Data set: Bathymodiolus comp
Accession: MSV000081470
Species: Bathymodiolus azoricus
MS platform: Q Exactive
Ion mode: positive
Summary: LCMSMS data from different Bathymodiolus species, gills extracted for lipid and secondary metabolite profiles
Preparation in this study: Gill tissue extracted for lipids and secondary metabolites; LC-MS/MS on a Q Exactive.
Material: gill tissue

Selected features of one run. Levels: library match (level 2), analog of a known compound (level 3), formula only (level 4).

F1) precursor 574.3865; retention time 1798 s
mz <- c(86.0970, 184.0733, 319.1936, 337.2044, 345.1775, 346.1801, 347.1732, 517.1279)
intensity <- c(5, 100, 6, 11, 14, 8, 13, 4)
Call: Fragments: 184.0733 C5H15NO4P+, 86.0970 C5H12N+. Level 3: LPC 22:3 | C30H56NO7P | [M+H]+.

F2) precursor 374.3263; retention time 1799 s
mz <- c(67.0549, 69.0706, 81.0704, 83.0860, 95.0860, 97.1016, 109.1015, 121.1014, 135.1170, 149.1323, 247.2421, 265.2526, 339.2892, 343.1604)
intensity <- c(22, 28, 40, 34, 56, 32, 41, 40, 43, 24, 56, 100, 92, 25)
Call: Fragments: 339.2892 C21H39O3+, 265.2526 C18H33O+, 247.2421 C18H31+, 95.0860 C7H11+. Composition C21H44NO4+; not identified further. Likely class: Glycerolipids.

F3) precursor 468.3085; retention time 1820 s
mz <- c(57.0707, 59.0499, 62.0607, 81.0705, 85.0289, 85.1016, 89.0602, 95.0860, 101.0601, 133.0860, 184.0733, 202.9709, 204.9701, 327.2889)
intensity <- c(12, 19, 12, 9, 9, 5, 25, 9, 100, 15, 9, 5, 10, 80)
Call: Assigned ions: 133.0860 C6H13O3+, 101.0601 C5H9O2+, 89.0602 C4H9O2+, 59.0499 C3H7O+. Composition C22H47NO7P+; not identified further. Likely class: Glycerophospholipids.

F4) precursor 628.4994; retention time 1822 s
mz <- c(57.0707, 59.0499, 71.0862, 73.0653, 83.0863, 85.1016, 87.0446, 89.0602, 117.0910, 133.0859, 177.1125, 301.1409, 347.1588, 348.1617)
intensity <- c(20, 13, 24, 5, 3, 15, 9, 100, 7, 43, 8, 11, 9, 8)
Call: Fragment formulas: 133.0859 C6H13O3+, 89.0602 C4H9O2+, 71.0862 C5H11+, 57.0707 C4H9+. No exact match. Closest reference: Polidocanol, CCCCCCCCCCCCOCCOCCOCCOCCOCCOCCOCCOCCOCCO ([M+NH4]+ 600.4681), shifted by +28.0313 (+C2H4). 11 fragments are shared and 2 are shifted. Ion C32H70NO10+, neutral C32H66O10. The scaffold is a hypothesis.

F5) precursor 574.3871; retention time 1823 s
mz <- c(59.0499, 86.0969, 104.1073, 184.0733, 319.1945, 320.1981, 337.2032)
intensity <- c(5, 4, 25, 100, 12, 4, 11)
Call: Main product ions: 184.0733 C5H15NO4P+, 104.1073 C5H14NO+, 86.0969 C5H12N+, 59.0499 C3H7O+. [M+H]+ of LPC 22:3, C30H56NO7P (rule-based lipid annotation). The chain is known only by its carbons and double bonds.

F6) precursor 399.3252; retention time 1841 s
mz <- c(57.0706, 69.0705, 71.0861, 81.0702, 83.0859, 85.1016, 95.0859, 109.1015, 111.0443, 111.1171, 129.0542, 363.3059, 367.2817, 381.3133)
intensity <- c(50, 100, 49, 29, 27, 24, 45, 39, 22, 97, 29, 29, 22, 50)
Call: Main product ions: 111.1171 C8H15+, 71.0861 C5H11+, 69.0705 C5H9+, 57.0706 C4H9+. Composition C27H43O2+; not identified further.

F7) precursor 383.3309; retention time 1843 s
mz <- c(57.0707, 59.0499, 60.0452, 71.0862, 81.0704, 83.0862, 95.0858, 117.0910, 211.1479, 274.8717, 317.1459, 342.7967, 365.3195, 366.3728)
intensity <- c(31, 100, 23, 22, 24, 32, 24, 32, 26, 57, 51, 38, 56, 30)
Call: Assigned ions: 211.1479 C16H19+, 83.0862 C6H11+, 59.0499 C3H7O+, 57.0707 C4H9+. Composition C27H43O+; not identified further.
Ranked candidates for C27H42O [M+H]+: CC(C)CCCC(C)C1CC=C2C3=C(CCC21C)C1(C)CCC(O)CC1=CC3 17% | not listed 83%

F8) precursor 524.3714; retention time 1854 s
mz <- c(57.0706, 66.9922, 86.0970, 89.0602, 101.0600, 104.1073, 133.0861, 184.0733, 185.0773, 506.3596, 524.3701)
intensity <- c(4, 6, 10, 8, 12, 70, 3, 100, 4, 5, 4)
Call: Fragments: 184.0733 C5H15NO4P+, 104.1073 C5H14NO+, 101.0600 C5H9O2+, 86.0970 C5H12N+. lysophosphatidylcholine; LPC 18:0; C26H54NO7P; [M+H]+.

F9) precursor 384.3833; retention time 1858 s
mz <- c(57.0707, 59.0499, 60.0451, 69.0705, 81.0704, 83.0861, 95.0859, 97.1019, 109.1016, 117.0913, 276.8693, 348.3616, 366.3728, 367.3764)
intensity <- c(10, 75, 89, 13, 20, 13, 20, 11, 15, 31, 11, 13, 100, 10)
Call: Fragment formulas: 366.3728 C24H48NO+, 60.0451 C2H6NO+. Ion C24H50NO2+, likely [M+H]+ of C24H49NO2; structure open.

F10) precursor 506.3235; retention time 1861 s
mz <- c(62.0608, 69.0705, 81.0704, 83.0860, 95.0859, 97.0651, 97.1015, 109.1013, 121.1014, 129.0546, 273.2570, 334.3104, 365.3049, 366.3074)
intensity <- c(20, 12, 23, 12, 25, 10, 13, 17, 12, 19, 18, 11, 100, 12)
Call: Peaks explained: 365.3049 C23H41O3+, 95.0859 C7H11+, 81.0704 C6H9+, 62.0608 C2H8NO+. Fragments are those of a lysophosphatidylethanolamine. Mass fits LPE 20:2, C25H48NO7P, as [M+H]+. The chain is known only by its carbons and double bonds.

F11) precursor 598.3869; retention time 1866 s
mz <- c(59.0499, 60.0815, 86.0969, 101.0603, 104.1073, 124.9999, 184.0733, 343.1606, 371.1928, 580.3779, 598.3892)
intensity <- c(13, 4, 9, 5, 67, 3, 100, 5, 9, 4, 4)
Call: LPC 24:5, C32H56NO7P, [M+H]+; lysophosphatidylcholine by its class-specific fragments. The chain is known only by its carbons and double bonds.

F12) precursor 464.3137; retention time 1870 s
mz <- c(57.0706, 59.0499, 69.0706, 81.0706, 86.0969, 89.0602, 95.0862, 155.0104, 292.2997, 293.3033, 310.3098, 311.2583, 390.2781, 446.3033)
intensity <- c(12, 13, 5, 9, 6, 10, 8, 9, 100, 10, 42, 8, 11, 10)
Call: Main product ions: 292.2997 C20H38N+, 59.0499 C3H7O+, 57.0706 C4H9+. Lipid LPE O-18:2 (C23H46NO6P, [M+H]+); chains and positions are not fixed.

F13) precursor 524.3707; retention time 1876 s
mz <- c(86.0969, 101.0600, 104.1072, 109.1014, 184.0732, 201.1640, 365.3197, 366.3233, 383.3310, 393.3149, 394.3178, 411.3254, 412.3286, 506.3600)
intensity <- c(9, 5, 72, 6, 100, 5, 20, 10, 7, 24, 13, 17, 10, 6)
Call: Assigned ions: 411.3254 C21H48O5P+, 393.3149 C21H46O4P+, 365.3197 C20H46O3P+, 184.0732 C5H15NO4P+, 104.1072 C5H14NO+, 86.0969 C5H12N+. lysophosphatidylcholine; LPC 18:0; C26H54NO7P; [M+H]+. Branching and the place of the chain on the backbone are not determined.

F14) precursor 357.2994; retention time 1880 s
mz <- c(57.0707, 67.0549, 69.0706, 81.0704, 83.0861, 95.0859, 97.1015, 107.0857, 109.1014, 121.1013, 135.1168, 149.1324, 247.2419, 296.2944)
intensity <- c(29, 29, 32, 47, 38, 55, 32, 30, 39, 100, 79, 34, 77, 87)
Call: Fragment formulas: 135.1168 C10H15+, 121.1013 C9H13+. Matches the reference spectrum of MG 18:1: C21H40O4, ion [M+H]+. The chain is known only by its carbons and double bonds. (monoacylglycerol)

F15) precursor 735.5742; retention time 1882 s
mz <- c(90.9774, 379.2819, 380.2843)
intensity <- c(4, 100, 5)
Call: Lipid MG 18:1 (C21H40O4, [2M+Na]+); chains and positions are not fixed. Another ion of the same compound would help confirm this.

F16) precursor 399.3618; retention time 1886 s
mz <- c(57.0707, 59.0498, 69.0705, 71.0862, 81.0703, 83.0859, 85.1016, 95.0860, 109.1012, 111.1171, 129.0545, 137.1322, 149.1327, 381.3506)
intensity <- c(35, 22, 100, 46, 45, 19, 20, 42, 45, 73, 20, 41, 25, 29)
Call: Fragments: 111.1171 C8H15+, 71.0862 C5H11+, 69.0705 C5H9+. Composition C28H47O+; not identified further. Likely class: Steroids and steroid derivatives.

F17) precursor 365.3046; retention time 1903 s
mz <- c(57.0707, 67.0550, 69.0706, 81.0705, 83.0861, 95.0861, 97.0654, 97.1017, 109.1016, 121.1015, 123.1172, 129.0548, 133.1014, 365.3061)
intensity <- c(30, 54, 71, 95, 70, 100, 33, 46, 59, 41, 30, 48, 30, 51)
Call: Peaks explained: 95.0861 C7H11+, 81.0705 C6H9+. Composition C23H41O3+; not identified further. Likely class: Glycerolipids.

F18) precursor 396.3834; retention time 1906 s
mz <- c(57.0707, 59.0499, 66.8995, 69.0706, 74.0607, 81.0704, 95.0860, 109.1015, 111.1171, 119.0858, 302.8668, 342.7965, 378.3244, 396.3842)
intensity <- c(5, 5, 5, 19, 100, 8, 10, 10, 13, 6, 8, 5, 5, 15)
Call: Main product ions: 111.1171 C8H15+, 109.1015 C8H13+, 95.0860 C7H11+, 81.0704 C6H9+, 74.0607 C3H8NO+, 69.0706 C5H9+. Composition C25H50NO2+; not identified further.

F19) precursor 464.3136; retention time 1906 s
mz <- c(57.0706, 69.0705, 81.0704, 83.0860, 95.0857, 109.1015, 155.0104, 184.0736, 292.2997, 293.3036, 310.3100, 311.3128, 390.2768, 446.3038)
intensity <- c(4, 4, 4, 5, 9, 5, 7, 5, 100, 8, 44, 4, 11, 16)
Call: Main product ions: 446.3038 C23H45NO5P+, 390.2768 C20H41NO4P+, 292.2997 C20H38N+. Ion C23H47NO6P+, likely [M+H]+ of C23H46NO6P; structure open. Likely class: Glycerophospholipids.
Ranked candidates for C23H46NO6P [M+H]+: CCCCCC=CCC=CCCCCCCCCNCCOP(=O)(O)OCC(O)CO (in silico) 13% | not listed 87%

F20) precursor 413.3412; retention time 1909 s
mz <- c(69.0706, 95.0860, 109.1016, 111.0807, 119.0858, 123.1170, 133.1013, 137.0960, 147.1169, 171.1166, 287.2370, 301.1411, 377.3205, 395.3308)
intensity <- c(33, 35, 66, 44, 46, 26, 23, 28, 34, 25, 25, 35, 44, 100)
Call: Peaks explained: 395.3308 C28H43O+, 109.1016 C8H13+. Ion C28H45O2+, likely [M+H]+ of C28H44O2; structure open.

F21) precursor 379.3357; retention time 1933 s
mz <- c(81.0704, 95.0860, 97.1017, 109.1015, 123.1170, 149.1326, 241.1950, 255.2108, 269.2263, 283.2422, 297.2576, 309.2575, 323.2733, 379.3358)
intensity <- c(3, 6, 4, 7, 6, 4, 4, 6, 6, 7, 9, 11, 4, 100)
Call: Assigned ions: 309.2575 C23H33+, 297.2576 C22H33+, 283.2422 C21H31+, 269.2263 C20H29+, 109.1015 C8H13+, 95.0860 C7H11+. Composition C28H43+; not identified further.

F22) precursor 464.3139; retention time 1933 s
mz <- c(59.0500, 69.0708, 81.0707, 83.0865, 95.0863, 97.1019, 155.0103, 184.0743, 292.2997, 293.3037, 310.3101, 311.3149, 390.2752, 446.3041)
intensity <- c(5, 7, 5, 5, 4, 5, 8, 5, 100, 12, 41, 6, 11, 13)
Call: Assigned ions: 446.3041 C23H45NO5P+, 292.2997 C20H38N+, 155.0103 C3H8O5P+, 97.1019 C7H13+, 81.0707 C6H9+, 69.0708 C5H9+. Ion C23H47NO6P+, likely [M+H]+ of C23H46NO6P; structure open. Likely class: Glycerophospholipids.
Ranked candidates for C23H46NO6P [M+H]+: CCCCCC=CCC=CCCCCCCCCNCCOP(=O)(O)OCC(O)CO (in silico) 13% | not listed 87%

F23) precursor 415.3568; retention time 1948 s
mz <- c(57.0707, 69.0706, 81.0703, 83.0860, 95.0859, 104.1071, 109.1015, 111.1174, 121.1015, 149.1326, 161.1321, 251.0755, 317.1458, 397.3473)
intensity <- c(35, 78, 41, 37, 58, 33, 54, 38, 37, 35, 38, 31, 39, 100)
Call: Fragment formulas: 397.3473 C28H45O+, 109.1015 C8H13+, 95.0859 C7H11+, 69.0706 C5H9+. Ion C28H47O2+, likely [M+H]+ of C28H46O2; structure open.
Ranked candidates for C28H46O2 [M+H]+: CC(C)CC=CC(C)(O)C1CCC2C3CC=C4CC(O)CCC4(CCCCC21C)C3 5% | CC(CCC1(O)CCC1)C1CCC2C3CC=C4CC(C)(O)CCC4(C)C3CCC12C 4% | C=C1C(=CC=C2CCCC3(C)C2CCC3C(C)CCCC(C)(C)O)CC(C)CC1O 4% | not listed 87%

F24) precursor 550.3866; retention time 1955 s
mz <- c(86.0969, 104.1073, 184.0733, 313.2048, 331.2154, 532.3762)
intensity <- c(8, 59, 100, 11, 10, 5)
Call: Assigned ions: 532.3762 C28H55NO6P+, 184.0733 C5H15NO4P+, 104.1073 C5H14NO+, 86.0969 C5H12N+. [M+H]+ of LPC 20:1, C28H56NO7P (rule-based lipid annotation). Double-bond position and branching are not determined.

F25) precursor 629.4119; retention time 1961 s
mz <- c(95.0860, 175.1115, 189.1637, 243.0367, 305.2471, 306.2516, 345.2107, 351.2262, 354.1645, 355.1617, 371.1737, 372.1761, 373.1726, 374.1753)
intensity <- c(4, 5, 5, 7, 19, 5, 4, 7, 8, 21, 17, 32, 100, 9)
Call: No annotation.

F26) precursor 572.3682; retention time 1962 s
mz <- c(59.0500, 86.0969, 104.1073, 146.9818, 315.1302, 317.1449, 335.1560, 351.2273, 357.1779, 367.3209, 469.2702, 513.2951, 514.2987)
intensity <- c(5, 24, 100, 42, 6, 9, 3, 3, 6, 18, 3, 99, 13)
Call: Peaks explained: 513.2951 C25H47NaO7P+, 104.1073 C5H14NO+. Ion C28H56NNaO7P+, likely [M+Na]+ of C28H56NO7P; structure open. Likely class: Glycerophospholipids.

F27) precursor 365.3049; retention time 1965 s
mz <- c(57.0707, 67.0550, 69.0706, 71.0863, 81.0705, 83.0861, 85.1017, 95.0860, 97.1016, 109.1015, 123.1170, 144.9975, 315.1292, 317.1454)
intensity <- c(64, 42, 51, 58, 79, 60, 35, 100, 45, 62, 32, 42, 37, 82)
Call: Peaks explained: 109.1015 C8H13+, 95.0860 C7H11+, 81.0705 C6H9+, 57.0707 C4H9+. Composition C23H41O3+; not identified further. Likely class: Glycerolipids.

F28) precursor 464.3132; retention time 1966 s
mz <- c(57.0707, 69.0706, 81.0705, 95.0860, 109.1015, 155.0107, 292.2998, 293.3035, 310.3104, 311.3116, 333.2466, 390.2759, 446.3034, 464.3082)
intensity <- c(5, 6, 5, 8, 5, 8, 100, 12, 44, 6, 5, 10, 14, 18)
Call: Tentative: LPE O-18:2 (C23H46NO6P, [M+H]+). (ether lysophosphatidylethanolamine)

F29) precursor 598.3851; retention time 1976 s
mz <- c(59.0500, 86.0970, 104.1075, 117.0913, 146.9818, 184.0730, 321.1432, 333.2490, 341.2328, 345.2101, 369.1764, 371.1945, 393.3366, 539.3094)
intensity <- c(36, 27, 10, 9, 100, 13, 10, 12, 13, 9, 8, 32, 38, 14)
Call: Fragments: 393.3366 C25H45O3+, 146.9818 C2H5NaO4P+. Ion C30H58NNaO7P+, likely [M+Na]+ of C30H58NO7P; structure open. Likely class: Glycerophospholipids.

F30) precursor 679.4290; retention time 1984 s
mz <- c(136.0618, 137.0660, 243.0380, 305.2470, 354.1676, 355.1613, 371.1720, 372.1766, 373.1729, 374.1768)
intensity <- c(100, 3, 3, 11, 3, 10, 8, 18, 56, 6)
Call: Unknown.

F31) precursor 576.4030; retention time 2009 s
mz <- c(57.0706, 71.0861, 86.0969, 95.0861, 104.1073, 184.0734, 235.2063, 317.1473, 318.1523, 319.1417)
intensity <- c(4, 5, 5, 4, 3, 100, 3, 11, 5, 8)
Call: Main product ions: 184.0734 C5H15NO4P+, 86.0969 C5H12N+, 71.0861 C5H11+. Level 3: LPC 22:2 | C30H58NO7P | [M+H]+. The chain is known only by its carbons and double bonds.

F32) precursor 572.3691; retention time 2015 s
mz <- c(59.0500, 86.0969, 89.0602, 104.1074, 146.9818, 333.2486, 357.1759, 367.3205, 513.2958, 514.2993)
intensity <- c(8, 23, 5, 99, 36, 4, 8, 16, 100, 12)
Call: Fragments: 513.2958 C25H47NaO7P+, 146.9818 C2H5NaO4P+, 104.1074 C5H14NO+, 86.0969 C5H12N+, 59.0500 C3H7O+. Ion C28H56NNaO7P+, likely [M+Na]+ of C28H56NO7P; structure open. Likely class: Glycerophospholipids.

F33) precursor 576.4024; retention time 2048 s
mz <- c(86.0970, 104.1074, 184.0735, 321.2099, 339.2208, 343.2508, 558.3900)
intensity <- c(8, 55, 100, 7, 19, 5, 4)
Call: Fragment formulas: 184.0735 C5H15NO4P+, 104.1074 C5H14NO+, 86.0970 C5H12N+. Level 3: LPC 22:2 | C30H58NO7P | [M+H]+.
